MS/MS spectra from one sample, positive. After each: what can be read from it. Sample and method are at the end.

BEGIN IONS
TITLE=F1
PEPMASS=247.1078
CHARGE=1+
188.070 100 C11H10NO2+ (*C(Cc1c[nH]c2ccccc12)C(=O)O)
159.091 74 C10H11N2+ tryptophan immonium
201.102 62 C12H13N2O+ loss of CH2O2
130.065 25 C9H8N+ indolylmethyl (quinolinium)
205.096 14 C11H13N2O2+ loss of C2H2O
187.086 12 C11H11N2O+ loss of C2H4O2
146.060 9 C9H8NO+ loss of C4H7NO2
170.059 7 C11H8NO+ loss of C2H7NO2
132.080 4 C9H10N+ (*Cc1c[nH]c2ccccc12)
184.075 3 C12H10NO+ loss of CH5NO2
229.096 3 C13H13N2O2+ loss of H2O
160.075 2 C10H10NO+ loss of C3H5NO2
END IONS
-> Neutral formula C13H14N2O3 ([M+H]+); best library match N-Acetyltryptophan, SMILES CC(=O)NC(Cc1c[nH]c2ccccc12)C(=O)O. It comes off at 18.2 min.

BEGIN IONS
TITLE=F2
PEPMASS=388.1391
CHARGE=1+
220.096 100 C12H14NO3+ loss of C8H8O4
70.066 71 C4H8N+
388.137 69 C20H22NO7+ (precursor)
203.070 28 C12H11O3+ loss of C8H11NO4
370.127 16 C20H20NO6+ loss of H2O
194.117 14 C11H16NO2+ loss of C9H6O5
262.106 10 C14H16NO4+ loss of C6H6O3
353.099 7
217.048 6 C12H9O4+ loss of C8H13NO3
177.091 5 C11H13O2+
151.038 4 C8H7O3+
301.070 4
180.065 4
127.039 3
179.070 3
311.091 3
202.085 3
END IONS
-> Likely formula C20H21NO7 ([M+H]+, ion C20H22NO7+). It comes off at 17.5 min.

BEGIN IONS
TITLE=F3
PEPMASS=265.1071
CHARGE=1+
199.096 100 C10H15O4+ loss of C4H2O
181.085 31 C10H13O3+ loss of C4H4O2
223.096 24 C12H15O4+ loss of C2H2O
265.106 13 C14H17O5+ (precursor)
135.080 10 C9H11O+ loss of C5H6O4
205.085 9 C12H13O3+ loss of C2H4O2
107.086 8 C8H11+ loss of C6H6O5
163.075 8 C10H11O2+ loss of C4H6O3
181.049 7 C9H9O4+ loss of C5H8O
177.091 6 C11H13O2+ loss of C3H4O3
111.008 5 C5H3O3+ loss of C9H14O2
247.096 5 C14H15O4+ loss of H2O
95.086 3
137.096 3
229.075 2
121.065 2
END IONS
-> Composition C14H17O5+; not identified further. It comes off at 18.4 min.

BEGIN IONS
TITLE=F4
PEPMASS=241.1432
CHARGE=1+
181.122 100 C11H17O2+ loss of C2H4O2
199.132 94 C11H19O3+ loss of C2H2O
107.086 94 C8H11+ loss of C5H10O4
205.122 63 C13H17O2+ loss of 2 H2O
223.132 35 C13H19O3+ loss of H2O
241.141 25 C13H21O4+ (precursor)
141.091 23 C8H13O2+ loss of C5H8O2
95.086 21 C7H11+ loss of C6H10O4
119.085 20 C9H11+ loss of C4H10O4
81.070 20 C6H9+ loss of C7H12O4
71.050 15 C4H7O+ loss of C9H14O3
185.117 13 C10H17O3+ loss of C3H4O
141.054 12 C7H9O3+ loss of C6H12O
83.050 11 C5H7O+ loss of C8H14O3
163.111 10 C11H15O+ loss of C2H6O3
171.101 10 C9H15O3+ loss of C4H6O
129.055 10 C6H9O3+ loss of C7H12O
123.117 10 C9H15+ loss of C4H6O4
125.096 9 C8H13O+ loss of C5H8O3
109.101 9 C8H13+ loss of C5H8O4
135.117 9 C10H15+ loss of C3H6O4
67.055 9 C5H7+ loss of C8H14O4
187.111 9 C13H15O+ loss of 3 H2O
93.070 9 C7H9+ loss of C6H12O4
147.116 8 C11H15+ loss of C2H6O4
79.055 8 C6H7+ loss of C7H14O4
121.101 8 C9H13+ loss of C4H8O4
159.117 8 C12H15+ loss of CH6O4
END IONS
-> Likely formula C13H20O4 ([M+H]+, ion C13H21O4+). It comes off at 16.8 min.

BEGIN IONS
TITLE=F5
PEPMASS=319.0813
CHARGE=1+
191.070 100 C11H11O3+ loss of C5H4O4
301.069 94 C16H13O6+ loss of H2O
235.059 76 C12H11O5+ loss of C4H4O2
231.064 70 C13H11O4+ loss of C3H4O3
217.049 69 C12H9O4+ loss of C4H6O3
273.074 67 C15H13O5+ loss of CH2O2
259.059 63 C14H11O5+ loss of C2H4O2
151.039 33 C8H7O3+ loss of C8H8O4
111.008 30 C5H3O3+
193.049 16 C10H9O4+ loss of C6H6O3
283.059 11 C16H11O5+ loss of 2 H2O
167.034 8 C8H7O4+ loss of C8H8O3
189.054 6 C11H9O3+ loss of C5H6O4
153.018 5 C7H5O4+ loss of C9H10O3
127.039 5 C6H7O3+ loss of C10H8O4
195.029 5 C9H7O5+ loss of C7H8O2
165.055 3
68.998 3
233.080 2
END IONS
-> Likely formula C16H14O7 ([M+H]+, ion C16H15O7+). It comes off at 18.9 min.
Ranked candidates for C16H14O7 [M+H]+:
- SEK-4b, Cc1cc(O)cc2c1C(=O)CC(O)(Cc1cc(O)cc(=O)o1)O2 (0.19)
- other (0.81)

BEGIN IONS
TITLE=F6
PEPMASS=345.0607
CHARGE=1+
261.038 100 C13H9O6+ loss of C4H4O2
285.038 63 C15H9O6+ loss of C2H4O2
219.028 22 C11H7O5+ loss of C6H6O3
327.049 22 C17H11O7+ loss of H2O
153.018 17 C7H5O4+ loss of C10H8O4
191.034 14 C10H7O4+ loss of C7H6O4
217.049 12 C12H9O4+ loss of C5H4O4
193.049 9 C10H9O4+ loss of C7H4O4
345.060 8 C17H13O8+ (precursor)
233.044 8 C12H9O5+ loss of C5H4O3
138.091 8
111.008 7 C5H3O3+
287.018 3
163.038 3
257.044 2
END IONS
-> Composition C17H13O8+; not identified further. It comes off at 18.2 min.

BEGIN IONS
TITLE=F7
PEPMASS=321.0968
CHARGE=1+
321.096 100 C16H17O7+ (precursor)
217.049 84 C12H9O4+ loss of C4H8O3
191.070 61 C11H11O3+ loss of C5H6O4
233.080 50 C13H13O4+ loss of C3H4O3
176.078 42
259.096 40 C15H15O4+ loss of CH2O3
304.089 28
303.085 28 C16H15O6+ loss of H2O
113.023 22 C5H5O3+
175.075 20 C11H11O2+ loss of C5H6O5
111.008 17 C5H3O3+
151.039 15 C8H7O3+ loss of C8H10O4
285.075 13 C16H13O5+ loss of 2 H2O
268.067 12
261.075 10 C14H13O5+ loss of C2H4O2
286.078 9
161.059 8 C10H9O2+ loss of C6H8O5
85.029 6 C4H5O2+
112.011 6
89.024 5 C3H5O3+
243.065 5 C14H11O4+ loss of C2H6O3
216.073 5
257.079 4 C15H13O4+ loss of CH2O2 + H2O
215.070 4 C13H11O3+ loss of C3H6O4
244.068 4
200.078 3
219.065 3
111.044 3
END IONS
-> Likely formula C16H16O7 ([M+H]+, ion C16H17O7+). It comes off at 19.7 min.

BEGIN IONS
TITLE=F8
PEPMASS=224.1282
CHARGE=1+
224.127 100 C12H18NO3+ (precursor)
206.117 52 C12H16NO2+ loss of H2O
164.106 41 C10H14NO+ loss of C2H4O2
164.070 5 C9H10NO2+ loss of C3H8O
160.051 3
169.057 2
136.075 2
138.090 2
END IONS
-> Composition C12H18NO3+; not identified further. It comes off at 18.8 min.

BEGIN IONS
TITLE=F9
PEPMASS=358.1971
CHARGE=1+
86.097 100 C5H12N+
116.071 75 C5H10NO2+
70.066 10 C4H8N+
225.123 5 C11H17N2O3+ loss of C5H11NO3
229.153 2
END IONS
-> Likely formula C16H27N3O6 ([M+H]+, ion C16H28N3O6+). Likely class: Carboxylic acids and derivatives. It comes off at 19.0 min.
Ranked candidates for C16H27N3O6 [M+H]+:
- CCC(C)C(NC(=O)C(CO)NC(C)=O)C(=O)N1CCCC1C(=O)O (in silico) (0.12)
- other (0.88)

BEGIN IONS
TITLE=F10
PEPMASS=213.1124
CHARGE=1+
139.039 100 C7H7O3+ loss of C4H10O
213.111 19 C11H17O4+ (precursor)
195.101 17 C11H15O3+ loss of H2O
139.075 16 C8H11O2+ loss of C3H6O2
169.085 8 C9H13O3+ loss of C2H4O
97.029 7 C5H5O2+ loss of C6H12O2
83.050 5 C5H7O+ loss of C6H10O3
167.106 4 C10H15O2+ loss of CH2O2
123.080 4
139.111 3
111.080 2
END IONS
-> Likely formula C11H16O4 ([M+H]+, ion C11H17O4+). It comes off at 18.3 min.
Ranked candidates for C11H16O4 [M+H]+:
- Germicidin O, Cc1c(C(C)C(C)O)oc(=O)c(C)c1O (0.22)
- Germicidin N, CCc1c(O)cc(C(C)C(C)O)oc1=O (0.17)
- other (0.61)

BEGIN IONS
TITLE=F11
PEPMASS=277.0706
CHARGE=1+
259.059 100 C14H11O5+ loss of H2O
231.064 31 C13H11O4+ loss of CH2O2
235.059 27 C12H11O5+ loss of C2H2O
191.070 23 C11H11O3+ loss of C3H2O3
217.049 17 C12H9O4+ loss of C2H4O2
123.044 10 C7H7O2+ loss of C7H6O4
193.049 9 C10H9O4+ loss of C4H4O2
189.054 5 C11H9O3+ loss of C3H4O3
190.062 5
241.085 4
163.075 3
136.075 3
242.145 3
213.054 2
72.081 2
END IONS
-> Likely formula C14H12O6 ([M+H]+, ion C14H13O6+). It comes off at 16.7 min.
Ranked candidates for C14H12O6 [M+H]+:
- CC(=O)c1c(O)cc(O)cc1Cc1cc(O)cc(=O)o1 (0.24)
- other (0.76)

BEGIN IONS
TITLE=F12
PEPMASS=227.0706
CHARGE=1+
199.075 100 C13H11O2+ loss of CO
227.069 98 C14H11O3+ (precursor)
83.086 24
209.136 19
111.081 17
181.064 13 C13H9O+ loss of CH2O2
117.054 8
209.059 8 C14H9O2+ loss of H2O
171.080 7 C12H11O+ loss of C2O2
55.055 3
69.070 3
217.084 2
93.070 2
113.964 2
153.068 2
END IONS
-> Composition C14H11O3+; not identified further. It comes off at 18.1 min.

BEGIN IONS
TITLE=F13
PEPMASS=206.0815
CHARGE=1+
160.075 100 C10H10NO+ loss of CH2O2
188.070 96 C11H10NO2+ loss of H2O
206.080 67 C11H12NO3+ (precursor)
118.065 51 C8H8N+ (*c1c[nH]c2ccccc12)
130.065 50 C9H8N+ indolylmethyl (quinolinium)
146.060 49 C9H8NO+ loss of C2H4O2
170.059 22 C11H8NO+ loss of 2 H2O
144.080 11 C10H10N+ loss of CH2O3
132.080 10 C9H10N+ (*Cc1c[nH]c2ccccc12)
131.073 3
END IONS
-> Indolelactic acid, C11H11NO3, [M+H]+, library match (level 2). SMILES O=C(O)C(O)Cc1c[nH]c2ccccc12. It comes off at 17.5 min.

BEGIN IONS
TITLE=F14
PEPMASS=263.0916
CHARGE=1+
227.069 100 C14H11O3+ loss of 2 H2O
199.075 100 C13H11O2+ loss of CH2O2 + H2O
245.080 14 C14H13O4+ loss of H2O
185.059 11 C12H9O2+ loss of C2H6O3
120.081 8
181.064 7 C13H9O+ loss of CH6O4
209.059 3
171.080 3
83.050 2
98.024 2
END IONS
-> Likely formula C14H14O5 ([M+H]+, ion C14H15O5+). It comes off at 18.2 min.

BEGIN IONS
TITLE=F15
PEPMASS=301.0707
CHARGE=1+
217.049 100 C12H9O4+ loss of C4H4O2
231.064 95 C13H11O4+ loss of C3H2O2
235.059 42 C12H11O5+ loss of C4H2O
301.070 35 C16H13O6+ (precursor)
259.060 30 C14H11O5+ loss of C2H2O
273.076 23 C15H13O5+ loss of CO
191.070 21
283.058 10 C16H11O5+ loss of H2O
273.050 8
291.065 8
277.783 5
103.934 5
70.941 5
68.972 5
80.953 5
57.935 4
END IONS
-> Composition C16H13O6+; not identified further. It comes off at 18.9 min.

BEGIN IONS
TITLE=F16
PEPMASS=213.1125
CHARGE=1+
139.039 100 C7H7O3+ loss of C4H10O
213.111 19 C11H17O4+ (precursor)
195.101 18 C11H15O3+ loss of H2O
139.075 17 C8H11O2+ loss of C3H6O2
169.085 7 C9H13O3+ loss of C2H4O
97.029 6 C5H5O2+ loss of C6H12O2
83.050 4 C5H7O+ loss of C6H10O3
167.106 4 C10H15O2+ loss of CH2O2
123.080 4
139.111 3
111.081 2
END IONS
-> Composition C11H17O4+; not identified further. It comes off at 17.4 min.

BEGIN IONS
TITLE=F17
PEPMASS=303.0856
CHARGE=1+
175.075 100 C11H11O2+ loss of C5H4O4
111.008 67 C5H3O3+ loss of C11H12O3
267.064 17 C16H11O4+ loss of 2 H2O
243.064 12 C14H11O4+ loss of C2H4O2
199.075 11 C13H11O2+ loss of C3H4O4
215.070 10 C13H11O3+ loss of C3H4O3
303.084 8 C16H15O6+ (precursor)
68.998 7 C3HO2+
285.074 7 C16H13O5+ loss of H2O
177.054 6 C10H9O3+ loss of C6H6O3
217.085 5 C13H13O3+ loss of C3H2O3
201.054 4
203.033 3
241.085 3
239.070 3
END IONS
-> Likely formula C16H14O6 ([M+H]+, ion C16H15O6+). It comes off at 19.6 min.
Ranked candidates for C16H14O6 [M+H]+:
- CC1(O)CC(=O)c2c(Cc3cc(O)cc(=O)o3)cccc2O1 (0.16)
- EM18, CC1(O)CC(=O)c2c(O)cccc2C1c1cc(=O)cc(O)o1 (0.14)
- Mutactin, Cc1cc(O)c2c(c1-c1cc(=O)cc(O)o1)CC(O)CC2=O (0.05)
- Cc1cccc2c1C(=O)CC(O)(Cc1cc(=O)cc(O)o1)O2 (in silico) (0.03)
- other (0.62)

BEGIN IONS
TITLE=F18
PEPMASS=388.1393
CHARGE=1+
301.070 100 C16H13O6+ loss of C4H9NO
217.049 90 C12H9O4+ loss of C8H13NO3
70.066 37 C4H8N+
259.059 28 C14H11O5+ loss of C6H11NO2
352.116 19 C20H18NO5+ loss of 2 H2O
370.127 13 C20H20NO6+ loss of H2O
388.138 7 C20H22NO7+ (precursor)
243.028 5 C13H7O5+ loss of C7H15NO2
189.055 4
283.060 4
225.130 4
193.050 3
353.100 2
END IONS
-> Likely formula C20H21NO7 ([M+H]+, ion C20H22NO7+). It comes off at 16.3 min.

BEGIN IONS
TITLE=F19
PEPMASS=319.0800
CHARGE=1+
301.070 100 C16H13O6+ loss of H2O
273.075 88 C15H13O5+ loss of CH2O2
231.064 86 C13H11O4+ loss of C3H4O3
151.038 49 C8H7O3+ loss of C8H8O4
259.059 35 C14H11O5+ loss of C2H4O2
231.109 27
309.063 18
217.048 17 C12H9O4+ loss of C4H6O3
167.033 15 C8H7O4+ loss of C8H8O3
191.070 13 C11H11O3+ loss of C5H4O4
283.060 13 C16H11O5+ loss of 2 H2O
291.053 9
189.054 8 C11H9O3+ loss of C5H6O4
273.045 4
232.094 4
111.008 3
195.029 3
235.060 3
217.086 2
277.117 2
END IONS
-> Likely formula C16H14O7 ([M+H]+, ion C16H15O7+). It comes off at 19.4 min.
Ranked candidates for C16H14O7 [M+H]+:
- SEK-4b, Cc1cc(O)cc2c1C(=O)CC(O)(Cc1cc(O)cc(=O)o1)O2 (0.19)
- other (0.81)

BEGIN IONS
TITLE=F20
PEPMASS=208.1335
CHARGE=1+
208.132 100 C12H18NO2+ (precursor)
136.075 30 C8H10NO+ loss of C4H8O
190.122 13 C12H16NO+ loss of H2O
162.091 10 C10H12NO+ loss of C2H6O
135.067 10 C8H9NO+•
148.075 9 C9H10NO+ loss of C3H8O
164.106 8 C10H14NO+ loss of C2H4O
134.060 6 C8H8NO+ loss of C4H10O
138.091 2 C8H12NO+ loss of C4H6O
180.138 1
120.081 1
162.127 1
END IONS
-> Composition C12H18NO2+; not identified further. It comes off at 18.3 min.

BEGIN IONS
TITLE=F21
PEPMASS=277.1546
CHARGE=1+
136.075 100 C8H10NO+ loss of C7H11NO2
259.059 81
151.038 59 C8H7O3+ loss of C7H14N2
86.097 50 C5H12N+ loss of C10H9NO3
204.138 35 C13H18NO+ loss of C2H3NO2
277.154 31 C15H21N2O3+ (precursor)
249.159 28 C14H21N2O2+ loss of CO
191.070 23 C11H11O3+ loss of C4H10N2
235.059 23
231.064 22
107.049 20 C7H7O+ loss of C8H14N2O2
72.081 14 C4H10N+
171.112 13 C8H15N2O2+ loss of C7H6O
217.048 13
123.044 10 C7H7O2+ loss of C8H14N2O
232.132 9 C14H18NO2+ loss of CH3NO
114.091 7 C6H12NO+ loss of C9H9NO2
193.048 6
111.008 6 C5H3O3+ loss of C10H18N2
233.080 5
190.062 5
189.054 5 C11H9O3+ loss of C4H12N2
177.999 3
231.087 3
163.075 3
END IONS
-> Likely formula C15H20N2O3 ([M+H]+, ion C15H21N2O3+). It comes off at 18.6 min.

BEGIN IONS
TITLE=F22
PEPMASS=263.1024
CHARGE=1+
120.081 100 C8H10N+ loss of C5H5NO4
227.069 44
199.075 43
217.097 20 C12H13N2O2+ loss of CH2O2
98.024 20 C4H4NO2+ loss of C9H11NO2
245.080 6
166.086 6 C9H12NO2+ loss of C4H3NO2
185.059 5 C12H9O2+ loss of CH6N2O2
200.070 4
181.064 3
70.029 2
172.075 2
END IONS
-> Likely formula C13H14N2O4 ([M+H]+, ion C13H15N2O4+). It comes off at 19.1 min.
Ranked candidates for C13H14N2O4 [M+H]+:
- NC(=O)C=CC(=O)NC(Cc1ccccc1)C(=O)O (in silico) (0.16)
- other (0.84)

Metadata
Species: Streptomyces coelicolor
Mass spectrometer: Diones UltiMate 3000
Preparation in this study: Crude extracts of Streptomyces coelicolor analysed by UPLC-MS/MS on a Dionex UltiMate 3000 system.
Study: Streptomyces data August 2019
Keywords: Streptomyces
Repository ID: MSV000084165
